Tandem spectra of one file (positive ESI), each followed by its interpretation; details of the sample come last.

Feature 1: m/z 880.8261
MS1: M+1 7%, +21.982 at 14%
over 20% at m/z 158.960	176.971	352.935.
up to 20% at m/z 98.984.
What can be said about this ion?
No confident match or formula. RT = 14.1 min CE 40.

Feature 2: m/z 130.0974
over 20% at m/z 84.044 [C4H6NO+ (loss of CH6N2)].
up to 20% at m/z 56.050	57.070 [C4H9+ (loss of CH3N3O)]	60.056	70.065 [C4H8N+ (loss of CH4N2O)]	71.049 [C4H7O+ (loss of CH5N3)]	74.096 [C4H12N+ (loss of CN2O)]	84.080	88.076	112.076	130.097 [C5H12N3O+ precursor].
Best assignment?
The ion is C5H12N3O+. Possibly formed in the source. RT = 14.1 min CE 40.

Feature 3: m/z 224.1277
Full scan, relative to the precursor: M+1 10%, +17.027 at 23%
over 20% at m/z 93.070 [C7H9+]	165.055 [C9H9O3+ (loss of C3H9N)]	224.128 [C12H18NO3+ precursor].
up to 20% at m/z 56.033	58.065 [C3H8N+]	60.081 [C3H10N+]	77.038 [C6H5+]	79.054 [C6H7+]	91.054 [C7H7+]	95.049 [C6H7O+]	98.060	103.054 [C8H7+]	105.045	119.049 [C8H7O+]	121.065 [C8H9O+]	149.023	150.027	178.057.
What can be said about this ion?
The ion is C12H18NO3+. RT = 14.1 min CE 40.
Candidates for C12H18NO3 [M]+, with the chance of each: 10% tyrosine betaine, C[N+](C)(C)C(Cc1ccc(O)cc1)C(=O)O | 5% C[N+](C)(C)CC(OC(=O)O)c1ccccc1 (in silico) | 85% not listed

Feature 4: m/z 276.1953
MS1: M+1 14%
over 20% at m/z 234.185 [C15H24NO+ (loss of C2H2O)]	276.194 [C17H26NO2+ precursor].
up to 20% at m/z 57.070 [C4H9+]	88.862	98.984	161.097 [C11H13O+]	177.127 [C12H17O+ (loss of C5H9NO)]	178.122 [C11H16NO+ (loss of C6H10O)]	178.950	217.159 [C15H21O+ (loss of C2H5NO)]	218.155	233.189 [C16H25O+ (loss of HNCO)]	252.897	258.916	259.168 [C17H23O2+ (loss of NH3)]	270.908.
What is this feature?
The ion is C17H26NO2+. RT = 14.1 min CE 40.
Candidates for C17H25NO2 [M+H]+, with the chance of each: 10% CC(C)(C)c1cc(C2CC(=O)N2)cc(C(C)(C)C)c1O (in silico) | 3% 3-(3,5-ditert-butyl-2-hydroxyphenyl)prop-2-enamide, CC(C)(C)c1cc(C=CC(N)=O)c(O)c(C(C)(C)C)c1 | 87% not listed

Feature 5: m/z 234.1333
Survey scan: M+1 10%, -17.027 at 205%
over 20% at m/z 111.044 [C6H7O2+]	155.070 [C8H11O3+ (loss of C2H9NO2)]	173.081 [C8H13O4+ (loss of C2H7NO)]	217.107 [C10H17O5+ (loss of NH3)].
up to 20% at m/z 55.055 [C4H7+]	57.070	83.049 [C5H7O+]	89.060	94.982	101.060 [C5H9O2+]	129.055 [C6H9O3+]	144.994	178.123	199.097 [C10H15O4+ (loss of H2O + NH3)]	218.155	230.024.
Identity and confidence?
The ion is C10H20NO5+. RT = 14.1 min CE 40.

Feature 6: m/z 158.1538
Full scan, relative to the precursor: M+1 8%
over 20% at m/z 102.091 [C5H12NO+ (loss of C4H8)]	158.154 [C9H20NO+ precursor].
up to 20% at m/z 57.070 [C4H9+]	58.065 [C3H8N+]	69.033 [C4H5O+ (loss of C5H15N)]	70.065 [C4H8N+ (loss of C5H12O)]	72.080 [C4H10N+ (loss of C5H10O)]	74.937	75.935	78.994	88.039	98.097 [C6H12N+ (loss of C3H8O)]	112.076	112.087	116.962	134.972.
Best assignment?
The ion is C9H20NO+. RT = 14.1 min CE 40.

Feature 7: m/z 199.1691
over 20% at m/z 69.070 [C5H9+]	111.117 [C8H15+ (loss of C4H8O2)]	158.961	180.942.
up to 20% at m/z 55.054 [C4H7+]	74.986	75.935	83.085 [C6H11+]	102.105	111.043	115.139	148.850	159.890	176.971.
Annotation?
The ion is C12H23O2+. RT = 14.1 min CE 40.

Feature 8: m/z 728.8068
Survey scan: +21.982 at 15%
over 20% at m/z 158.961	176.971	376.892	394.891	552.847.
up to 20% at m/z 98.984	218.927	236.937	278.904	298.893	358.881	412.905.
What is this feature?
Not annotated. RT = 14.1 min CE 40.

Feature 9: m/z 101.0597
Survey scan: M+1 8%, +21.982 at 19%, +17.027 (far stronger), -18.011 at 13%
over 20% at m/z 55.054 [C4H7+ (loss of CH2O2)]	59.049 [C3H7O+ (loss of C2H2O)]	59.060	83.049 [C5H7O+ (loss of H2O)]	101.060 [C5H9O2+ precursor].
Identity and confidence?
Ion C5H9O2+, likely [M+H]+ of C5H8O2; structure open. RT = 14.1 min CE 40.
Candidates for C5H8O2 [M+H]+, with the chance of each: 14% 5-valerolactone, O=C1CCCCO1 | 8% 4-pentenoic acid, C=CCCC(=O)O | 6% Gamma-Valerolactone, CC1CCC(=O)O1 | 4% Tiglic acid, CC=C(C)C(=O)O | 3% Acetylacetone, CC(=O)CC(C)=O | 65% not listed

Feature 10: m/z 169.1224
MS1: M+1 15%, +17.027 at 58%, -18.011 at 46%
over 20% at m/z 63.041	67.054 [C5H7+]	81.070 [C6H9+ (loss of C4H8O2)]	93.070 [C7H9+ (loss of C3H8O2)]	107.085 [C8H11+ (loss of C2H6O2)]	109.065 [C7H9O+ (loss of C3H8O)]	109.101 [C8H13+ (loss of C2H4O2)]	123.080 [C8H11O+ (loss of C2H6O)]	123.117 [C9H15+ (loss of CH2O2)]	133.102 [C10H13+ (loss of 2 H2O)]	151.112 [C10H15O+ (loss of H2O)].
up to 20% at m/z 95.085 [C7H11+ (loss of C3H6O2)]	115.975.
What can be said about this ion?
Ion C10H17O2+, likely [M+H]+ of C10H16O2; structure open. RT = 14.1 min CE 40.

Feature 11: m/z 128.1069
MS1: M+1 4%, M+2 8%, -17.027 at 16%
over 20% at m/z 60.044 [C2H6NO+ (loss of C5H8)]	69.070 [C5H9+ (loss of C2H5NO)]	128.107 [C7H14NO+ precursor].
up to 20% at m/z 55.054	57.045	57.083	58.065 [C3H8N+ (loss of C4H6O)]	72.054	77.106	82.065 [C5H8N+ (loss of C2H6O)]	83.086	86.060 [C4H8NO+ (loss of C3H6)]	100.076 [C5H10NO+ (loss of C2H4)]	104.091	108.913	109.937	110.068.
What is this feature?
The ion is C7H14NO+. RT = 14.2 min CE 40.
Candidates for C7H13NO [M+H]+, with the chance of each: 17% N-cyclopentylacetamide, CC(=O)NC1CCCC1 | 4% 2,4,4-trimethyl-5,6-dihydro-1,3-oxazine, CC1=NC(C)(C)CCO1 | 79% not listed

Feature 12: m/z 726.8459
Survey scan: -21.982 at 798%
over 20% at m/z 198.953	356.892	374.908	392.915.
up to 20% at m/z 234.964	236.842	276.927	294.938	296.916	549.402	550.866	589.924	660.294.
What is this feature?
Not annotated. RT = 14.2 min CE 40.

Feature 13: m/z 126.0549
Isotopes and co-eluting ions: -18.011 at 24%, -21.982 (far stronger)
over 20% at m/z 108.044 [C6H6NO+ (loss of H2O)]	126.055 [C6H8NO2+ precursor].
up to 20% at m/z 80.049 [C5H6N+ (loss of CH2O2)]	84.045 [C4H6NO+ (loss of C2H2O)]	85.047	98.060 [C5H8NO+ (loss of CO)].
Best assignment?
Ion C6H8NO2+, likely [M+H]+ of C6H7NO2; structure open. RT = 14.2 min CE 40.

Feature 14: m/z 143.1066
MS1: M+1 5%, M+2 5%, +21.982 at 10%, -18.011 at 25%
over 20% at m/z 55.054 [C4H7+ (loss of C4H8O2)]	59.049 [C3H7O+ (loss of C5H8O)]	83.085 [C6H11+ (loss of C2H4O2)]	97.101 [C7H13+ (loss of CH2O2)]	143.107 [C8H15O2+ precursor].
up to 20% at m/z 71.085 [C5H11+ (loss of C3H4O2)]	125.096 [C8H13O+ (loss of H2O)].
Annotation?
The ion is C8H15O2+. RT = 14.2 min CE 40.

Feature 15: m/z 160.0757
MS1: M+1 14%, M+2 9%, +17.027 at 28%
over 20% at m/z 160.076 [C10H10NO+ precursor].
up to 20% at m/z 57.000	96.125	96.989	97.101	98.906	114.092	115.054 [C9H7+ (loss of CH3NO)]	117.057 [C8H7N+•]	125.096	132.081 [C9H10N+ (loss of CO)]	133.065 [C9H9O+ (loss of HCN)]	142.065 [C10H8N+ (loss of H2O)]	142.087	143.106	145.101.
What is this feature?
The ion is C10H10NO+. RT = 14.2 min CE 40.

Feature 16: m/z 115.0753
over 20% at m/z 69.070 [C5H9+ (loss of CH2O2)]	70.073	73.065 [C4H9O+ (loss of C2H2O)]	80.058	97.065 [C6H9O+ (loss of H2O)]	97.084.
up to 20% at m/z 55.054 [C4H7+ (loss of C2H4O2)]	70.065	72.080	86.084.
What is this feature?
Ion C6H11O2+, likely [M+H]+ of C6H10O2; structure open. Likely class: Lactones. RT = 14.2 min CE 40.
Candidates for C6H10O2 [M+H]+, with the chance of each: 26% Caprolactone, O=C1CCCCCO1 | 4% Hexane-2,5-dione, CC(=O)CCC(C)=O | 4% Gamma-Caprolactone, CCC1CCC(=O)O1 | 4% 3,4-hexanedione, CCC(=O)C(=O)CC | 62% not listed

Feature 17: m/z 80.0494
over 20% at m/z 80.049 [C5H6N+ precursor].
up to 20% at m/z 53.039 [C4H5+ (loss of HCN)]	69.974.
Identity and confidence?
The ion is C5H6N+. RT = 14.2 min CE 40.

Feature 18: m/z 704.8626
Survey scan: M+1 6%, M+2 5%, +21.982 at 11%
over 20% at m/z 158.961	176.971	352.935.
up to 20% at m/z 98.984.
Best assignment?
No annotation. RT = 14.2 min CE 40.

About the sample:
MS platform: Thermo Q Exactive HF-X Orbitrap
Run details: run type: pooled QC; method: data-dependent MS/MS, positive mode; material: Brain; chromatography: HILIC; SeQuant ZIC- pHILIC (150 x 2.1mm,5um)
Study: Balancing brain metabolic states during sickness and recovery sleep
